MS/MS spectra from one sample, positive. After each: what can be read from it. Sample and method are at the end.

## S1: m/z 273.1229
273.1233 100 precursor
195.0918 62 C13H11N2+ (loss of C2H6O3)
255.1128 44 C15H15N2O2+ (loss of H2O)
237.1022 14 C15H13N2O+ (loss of 2 H2O)
209.1075 13 C14H13N2+ (loss of CH2O2 + H2O)
182.0839 9 C12H10N2+•
225.1022 5 C14H13N2O+ (loss of CH4O2)
186.0073 4
181.0760 4 C12H9N2+ (loss of C3H8O3)
211.0869 4 C13H11N2O+ (loss of C2H6O2)
207.0924 3 C14H11N2+ (loss of CH6O3)
231.0770 3 C12H11N2O3+ (loss of C3H6)
206.0837 3
Which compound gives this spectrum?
Likely formula C15H16N2O3 ([M+H]+, ion C15H17N2O3+). Likely class: Harmala alkaloids. Estimated probability 0.97. Observed at 7.8 min.
Candidates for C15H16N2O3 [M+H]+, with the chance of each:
OCC(O)C(O)Cc1nccc2c1[nH]c1ccccc12 (in silico) (0.19)
4-(9H-Pyrido[3,4-b]indol-1-yl)-1,2,4-butanetriol, OCC(O)CC(O)c1nccc2c1[nH]c1ccccc12 (0.04)
none of these (0.77)

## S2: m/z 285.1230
285.1232 100 precursor
169.0760 50 C11H9N2+
195.0917 13 C13H11N2+ (loss of C3H6O3)
267.1124 11 C16H15N2O2+ (loss of H2O)
202.1074 5
207.0923 4 C14H11N2+ (loss of C2H6O3)
81.0705 4 C6H9+
84.0813 4 C5H10N+
145.0494 3
123.1169 3
221.1066 3
124.0395 3 C6H6NO2+
225.1019 3 C14H13N2O+ (loss of C2H4O2)
70.0656 2 C4H8N+
203.1096 2
205.0762 2 C14H9N2+ (loss of C2H8O3)
86.0605 2 C4H8NO+
219.0916 2 C15H11N2+ (loss of CH6O3)
237.1026 2 C15H13N2O+ (loss of CH4O2)
Which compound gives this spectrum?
Best ion formula, uncertain: C16H17N2O3+. Estimated probability 0.77. Observed at 7.8 min.

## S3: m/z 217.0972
159.0918 100 C10H11N2+ (loss of C2H2O2)
178.0840 39
190.9534 22
172.9426 18
201.1025 14
190.1102 12
173.1072 12 C11H13N2+ (loss of CO2)
120.0812 11 C8H10N+ (loss of C4H3NO2)
201.1637 6
119.0606 5 C7H7N2+ (loss of C5H6O2)
195.9586 5
107.0607 5 C6H7N2+
72.0813 4
What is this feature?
Ion formula C12H13N2O2+; adduct and structure open. This ion alone may not settle the call. Estimated probability 0.95. Observed at 7.8 min.

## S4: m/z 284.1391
284.1392 100 precursor
176.0708 13 C10H10NO2+
95.0609 12 C5H7N2+
153.1022 5 C8H13N2O+
151.0867 4 C8H11N2O+
120.0813 4 C8H10N+
109.0763 3 C6H9N2+
96.0685 3
148.0761 3 C9H10NO+
266.1285 3 C16H16N3O+ (loss of H2O)
70.0658 2 C4H8N+
130.0653 2 C9H8N+
135.0916 2 C8H11N2+
254.1278 2
114.0550 2 C5H8NO2+
133.0762 1 C8H9N2+
146.0598 1 C9H8NO+
84.0449 1 C4H6NO+
86.0966 1 C5H12N+
118.0653 1 C8H8N+
261.0544 1
84.0812 1 C5H10N+
110.0604 1 C6H8NO+
110.0713 1 C5H8N3+
184.0965 1
72.0814 1 C4H10N+
133.0861 1
133.0524 1
198.1113 1
184.0757 1 C12H10NO+
239.1499 1
89.0603 1
266.0987 1
248.1185 1 C16H14N3+ (loss of 2 H2O)
203.0811 1 C11H11N2O2+ (loss of C5H7N)
164.0705 1 C9H10NO2+
Best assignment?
Ion formula C16H18N3O2+; adduct and structure open. Estimated probability 0.91. Observed at 7.6 min.

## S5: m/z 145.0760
118.0654 100 C8H8N+ (loss of HCN)
119.0688 32
86.0969 22
104.1072 15
118.9675 14
91.0547 12 C7H7+ (loss of C2H2N2)
122.0194 9
123.0232 9
128.1072 8
100.0761 6
92.0583 5
100.0481 5
110.0606 5
128.0501 4 C9H6N+ (loss of NH3)
87.0268 4
What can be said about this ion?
Likely formula C9H8N2 ([M+H]+, ion C9H9N2+). Estimated probability 0.94. Observed at 7.4 min.

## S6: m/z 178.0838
178.0846 100 precursor
136.0506 13
119.0494 9 C8H7O+ (loss of H6NNaO)
160.0506 8
136.0619 7
91.0547 5 C7H7+ (loss of CH6NNaO2)
150.0911 4
160.0751 4
132.0808 3
136.0757 2 C8H10NO+ (loss of H3NaO)
172.9421 2
150.0548 2
118.8806 1
108.0812 1 C7H10N+ (loss of CH3NaO2)
122.0604 1 C7H8NO+ (loss of CH5NaO)
106.0655 1 C7H8N+ (loss of CH5NaO2)
134.9953 1
104.0499 1 C7H6N+ (loss of CH7NaO2)
117.0578 1
132.0447 1
105.0338 1 C7H5O+ (loss of CH8NNaO)
123.0266 1
94.0657 1 C6H8N+ (loss of C2H5NaO2)
121.0284 1
118.0650 1 C8H8N+ (loss of H5NaO2)
105.0701 1 C8H9+ (loss of H4NNaO2)
134.0600 1
161.0824 1
Identity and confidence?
Ion formula C8H13NNaO2+; adduct and structure open. This ion alone may not settle the call. Estimated probability 0.98. Observed at 7.8 min.

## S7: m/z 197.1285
149.0710 100 C8H9N2O+ (loss of C2H8O)
165.0659 50
148.0632 23
119.0606 18 C7H7N2+ (loss of C3H10O2)
166.0737 16
197.1289 7 precursor
169.1336 5 C9H17N2O+ (loss of CO)
Annotation?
Ion formula C10H17N2O2+; adduct and structure open. Estimated probability 1.00. Observed at 7.4 min.

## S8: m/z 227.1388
125.0712 100 C6H9N2O+
209.1286 66 C11H17N2O2+ (loss of H2O)
163.0867 51 C9H11N2O+ (loss of C2H8O2)
120.0447 47 C7H6NO+
116.0710 35 C5H10NO2+
70.0658 33 C4H8N+
185.0923 25 C8H13N2O3+ (loss of C3H6)
84.0450 25 C4H6NO+
227.1395 23 precursor
86.0970 16 C5H12N+
153.0659 16 C7H9N2O2+ (loss of C4H10O)
84.0814 11 C5H10N+
119.0608 11 C7H7N2+
181.1337 10 C10H17N2O+ (loss of CH2O2)
203.9381 9
186.1155 7
167.0821 7 C8H11N2O2+ (loss of C3H8O)
149.0709 7 C8H9N2O+ (loss of C3H10O2)
209.0980 6
165.1270 6
181.0980 5 C9H13N2O2+ (loss of C2H6O)
Best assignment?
Likely formula C11H18N2O3 ([M+H]+, ion C11H19N2O3+). Estimated probability 0.92. Observed at 7.7 min.

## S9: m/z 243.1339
165.1023 100 C9H13N2O+ (loss of C2H6O3)
86.0970 84 C5H12N+
243.1340 64 precursor
84.0814 44 C5H10N+
207.1126 40 C11H15N2O2+ (loss of 2 H2O)
130.0864 39 C6H12NO2+
153.1024 37 C8H13N2O+ (loss of C3H6O3)
102.0918 32 C5H12NO+
160.0754 31 C10H10NO+ (loss of CH9NO3)
152.0943 26 C8H12N2O+•
136.0995 23 C8H12N2+•
225.1232 23 C11H17N2O3+ (loss of H2O)
128.0706 16 C6H10NO2+
70.0658 16 C4H8N+
179.1181 15 C10H15N2O+ (loss of CH2O2 + H2O)
201.1222 13
149.1073 13 C9H13N2+ (loss of C2H6O4)
144.1021 11 C7H14NO2+ (loss of C4H5NO2)
137.1076 11 C8H13N2+
201.0884 10
125.1074 9 C7H13N2+
161.1075 9 C10H13N2+ (loss of CH6O4)
105.0701 8 C8H9+
195.1137 8 C10H15N2O2+ (loss of CH4O2)
137.0710 8 C7H9N2O+
84.0450 7 C4H6NO+
163.0869 7 C9H11N2O+ (loss of C2H8O3)
197.1290 7 C10H17N2O2+ (loss of CH2O2)
126.0913 7 C7H12NO+
189.1033 6 C11H13N2O+ (loss of 3 H2O)
108.0811 6 C7H10N+
225.1596 6
225.1029 6
197.1078 5
86.0606 5 C4H8NO+
153.0551 5 C8H9O3+ (loss of C3H10N2O)
Best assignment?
Ion formula C11H19N2O4+; adduct and structure open. Estimated probability 0.99. Observed at 7.7 min.

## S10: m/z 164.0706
120.0811 100 C8H10N+ (loss of CO2)
151.0629 49 C8H9NO2+•
149.0710 47
121.0763 27
148.0394 21 C8H6NO2+ (loss of CH4)
148.0758 19
138.0915 18
120.0445 17 C7H6NO+ (loss of C2H4O)
142.9670 16
138.0550 16 C7H8NO2+ (loss of C2H2)
148.1121 14
150.0553 14 C8H8NO2+ (loss of CH2)
137.0473 14 C7H7NO2+•
124.0870 12
124.0758 11
122.0606 10 C7H8NO+ (loss of C2H2O)
96.0450 10 C5H6NO+ (loss of C4H4O)
110.0605 6 C6H8NO+ (loss of C3H2O)
70.0375 6
161.0123 6
94.0657 6 C6H8N+ (loss of C3H2O2)
103.0546 6 C8H7+ (loss of CH3NO2)
137.0833 5
122.0841 5
151.0991 5
106.0655 4 C7H8N+ (loss of C2H2O2)
107.0494 4 C7H7O+ (loss of C2H3NO)
125.0712 4
What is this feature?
Ion formula C9H10NO2+; adduct and structure open. Estimated probability 0.99. Observed at 7.6 min.

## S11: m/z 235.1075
107.0495 100 C7H7O+
194.0789 97
136.0758 90 C8H10NO+ (loss of C4H5NO2)
235.1080 70 precursor
175.0868 32 C10H11N2O+ (loss of C2H4O2)
134.0601 29 C8H8NO+
193.1338 27
129.0658 26 C5H9N2O2+
152.0705 21 C8H10NO2+ (loss of C4H5NO)
176.1071 20 C11H14NO+ (loss of CHNO2)
84.0815 18 C5H10N+
176.0904 14
207.1127 14 C11H15N2O2+ (loss of CO)
217.0970 13 C12H13N2O2+ (loss of H2O)
70.0658 12 C4H8N+
113.9639 10
96.9956 10
190.0868 9 C11H12NO2+ (loss of CH3NO)
91.0547 9 C7H7+
86.0970 9
145.0763 8 C9H9N2+ (loss of C3H6O3)
131.9742 8
162.0913 7 C10H12NO+ (loss of C2H3NO2)
189.1639 7
110.0715 7
217.1337 6
129.1029 6
119.0494 6 C8H7O+
147.1171 6 C11H15+ (loss of CN2O3)
119.0857 5 C9H11+
193.0963 5
107.0863 5 C8H11+
164.0706 5 C9H10NO2+ (loss of C3H5NO)
217.1589 5
157.0761 4 C10H9N2+ (loss of C2H6O3)
121.1009 4 C9H13+
What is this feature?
Ion formula C12H15N2O3+; adduct and structure open. Estimated probability 0.99. Observed at 7.4 min.

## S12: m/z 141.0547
123.0443 100 C7H7O2+ (loss of H2O)
81.0341 35 C5H5O+ (loss of C2H4O2)
95.0496 16 C6H7O+ (loss of CH2O2)
141.0547 7 precursor
Identity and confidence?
Likely formula C7H8O3 ([M+H]+, ion C7H9O3+). Estimated probability 0.95. Observed at 7.7 min.

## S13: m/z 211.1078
141.1023 100 C7H13N2O+ (loss of C3H2O2)
85.0402 36 C3H5N2O+
113.1077 32 C6H13N2+ (loss of C4H2O3)
86.0970 30 C5H12N+
70.0658 23 C4H8N+
211.1087 22 precursor
96.0813 17 C6H10N+
98.0605 11 C5H8NO+
169.0972 10 C8H13N2O2+ (loss of C2H2O)
113.0349 10 C4H5N2O2+ (loss of C6H10O)
183.1491 8
73.0403 6 C2H5N2O+
138.1277 5
124.0759 5 C7H10NO+ (loss of C3H5NO2)
What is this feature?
Ion formula C10H15N2O3+; adduct and structure open. Likely class: Carboxylic acids and derivatives. Estimated probability 0.99. Observed at 7.6 min.

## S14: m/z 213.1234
213.1237 100 precursor
195.1129 59 C10H15N2O2+ (loss of H2O)
177.1023 49 C10H13N2O+ (loss of 2 H2O)
88.0763 49 C4H10NO+
135.0918 41 C8H11N2+ (loss of C2H6O3)
149.1074 26 C9H13N2+ (loss of CH2O2 + H2O)
167.1179 20 C9H15N2O+ (loss of CH2O2)
70.0658 20 C4H8N+
123.0919 19 C7H11N2+ (loss of C3H6O3)
72.0815 8 C4H10N+
147.0916 7 C9H11N2+ (loss of CH6O3)
139.0865 5 C7H11N2O+ (loss of C3H6O2)
151.0867 5 C8H11N2O+ (loss of C2H6O2)
98.0604 5 C5H8NO+
159.0918 5 C10H11N2+ (loss of 3 H2O)
165.1022 5 C9H13N2O+ (loss of CH4O2)
96.0812 4 C6H10N+
86.0970 4 C5H12N+
185.1276 3
122.0840 3
80.0501 3 C5H6N+
What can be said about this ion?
Likely formula C10H16N2O3 ([M+H]+, ion C10H17N2O3+). Likely class: Diazines. Estimated probability 0.94. Observed at 7.5 min.
Candidates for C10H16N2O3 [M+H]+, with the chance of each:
Cc1cnc(C)c(CC(O)C(O)CO)n1 (in silico) (0.08)
4-(5,6-dimethylpyrazin-2-yl)butane-1,2,3-triol, Cc1ncc(CC(O)C(O)CO)nc1C (0.07)
Cc1cnc(CC(O)C(O)CO)c(C)n1 (in silico) (0.04)
none of these (0.81)

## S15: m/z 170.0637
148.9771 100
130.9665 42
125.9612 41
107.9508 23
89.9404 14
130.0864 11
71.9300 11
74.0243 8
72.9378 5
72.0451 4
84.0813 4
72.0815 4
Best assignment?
Unknown. Observed at 7.5 min.

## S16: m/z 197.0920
149.0708 100 C8H9N2O+ (loss of CH4O2)
197.0919 61 precursor
165.0658 54 C8H9N2O2+ (loss of CH4O)
148.0630 23 C8H8N2O+•
119.0605 19 C7H7N2+ (loss of C2H6O3)
166.0735 18 C8H10N2O2+•
Identity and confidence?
Likely formula C9H12N2O3 ([M+H]+, ion C9H13N2O3+). Estimated probability 0.71. Observed at 7.5 min.
Candidates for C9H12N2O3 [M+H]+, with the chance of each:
CON=Cc1c(CO)cnc(C)c1O (0.41)
none of these (0.59)

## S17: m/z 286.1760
70.0658 100 C4H8N+
127.0867 74 C6H11N2O+
155.0815 44 C7H11N2O2+
229.1546 15 C11H21N2O3+ (loss of C2H3NO)
286.1754 9 precursor
86.0969 6 C5H12N+
Identity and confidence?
Likely formula C13H23N3O4 ([M+H]+, ion C13H24N3O4+). Estimated probability 0.98. Observed at 7.5 min.
Candidates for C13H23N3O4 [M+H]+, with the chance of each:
Gly-Pro-Ile, CCC(C)C(NC(=O)C1CCCN1C(=O)CN)C(=O)O (0.16)
Gly-Pro-Leu, CC(C)CC(NC(=O)C1CCCN1C(=O)CN)C(=O)O (0.10)
none of these (0.74)

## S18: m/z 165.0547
97.0288 100 C5H5O2+ (loss of C4H4O)
123.0442 87 C7H7O2+ (loss of C2H2O)
137.0598 65 C8H9O2+ (loss of CO)
119.0494 48 C8H7O+ (loss of CH2O2)
81.0341 45 C5H5O+ (loss of C4H4O2)
91.0547 45 C7H7+ (loss of C2H2O3)
95.0496 30 C6H7O+ (loss of C3H2O2)
165.0544 29 precursor
83.0610 26
95.0130 25 C5H3O2+ (loss of C4H6O)
147.0441 24 C9H7O2+ (loss of H2O)
96.9956 22
109.0651 19 C7H9O+ (loss of C2O2)
81.0705 13 C6H9+ (loss of C3O3)
137.1074 13
147.0106 8
137.0263 8
138.0914 7
79.0548 7 C6H7+ (loss of C3H2O3)
120.0810 6
93.0704 6 C7H9+ (loss of C2O3)
83.0499 6 C5H7O+ (loss of C4H2O2)
119.0859 4
137.0961 4
What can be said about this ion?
Ion formula C9H9O3+; adduct and structure open. Estimated probability 1.00. Observed at 7.9 min.

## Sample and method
Organism or sample type: Streptomyces scabiei
Instrument: Q Exactive
Extract: ethyl acetate
Strain: 87.22
Medium: modified YMS agar
Genotype: wild type
Data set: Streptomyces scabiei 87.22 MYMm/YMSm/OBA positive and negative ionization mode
Keywords: plant pathogen Streptomyces scabiei
Accession: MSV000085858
